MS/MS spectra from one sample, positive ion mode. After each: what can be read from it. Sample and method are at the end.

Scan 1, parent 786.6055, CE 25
strong (>30%): 184.074 [C5H15NO4P+]
medium (5-30%): 645.583 [C42H77O4+] 86.097 [C5H12N+]
weak (<5%): 727.501
Annotation?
The ion is C44H85NO8P+. Class: Glycerophospholipids. Eluted at 11.4 min.

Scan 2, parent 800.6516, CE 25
strong (>30%): 184.074 [C5H15NO4P+]
weak (<5%): 86.097
Which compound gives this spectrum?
[M+H]+ of PC O-38:2, C46H90NO7P (rule-based lipid annotation). Sum composition; the individual chains are not resolved. Eluted at 11.4 min.

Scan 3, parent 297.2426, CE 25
strong (>30%): 279.233 [C18H31O2+ (H2O lost)] 95.086 [C7H11+]
medium (5-30%): 135.118 [C10H15+] 107.086 [C8H11+] 81.071 [C6H9+] 169.159 [C11H21O+] 261.221 83.086 [C6H11+] 251.238 [C17H31O+ (CH2O2 lost)] 79.055 [C6H7+] 121.101 [C9H13+] 85.102 [C6H13+] 105.901
Best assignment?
The ion is C18H33O3+. Eluted at 11.4 min.

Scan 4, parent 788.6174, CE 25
strong (>30%): 184.074 [C5H15NO4P+]
weak (<5%): 86.097 788.621 [precursor]
Best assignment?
Likely formula C44H86NO8P ([M+H]+, ion C44H87NO8P+). Class: Glycerophospholipids. Eluted at 11.4 min.

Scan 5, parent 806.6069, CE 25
strong (>30%): 415.321 [C27H43O3+]
medium (5-30%): 565.639 184.073 [C5H15NO4P+] 392.293 [C24H40O4+•] 242.186 81.071 [C6H9+] 95.086 [C7H11+] 748.518 788.803 91.055 [C7H7+] 79.055 [C6H7+] 665.584 121.102 [C9H13+] 97.101 [C7H13+] 93.070 [C7H9+] 119.086 [C9H11+] 294.315 285.228
What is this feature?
The ion is C47H85NO7P+. Class: Glycerophospholipids. Eluted at 11.4 min.

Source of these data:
Organism: Homo sapiens
MS platform: Thermo Q Exactive Orbitrap
Medium: DMEM with 10% fetal bovine serum
Strain: RCC4
Genotype: STBD1 knockdown (shSTBD1)
Extract: methanol-chloroform lipid extraction
Method: positive ion mode
Material: renal cancer cells
Title: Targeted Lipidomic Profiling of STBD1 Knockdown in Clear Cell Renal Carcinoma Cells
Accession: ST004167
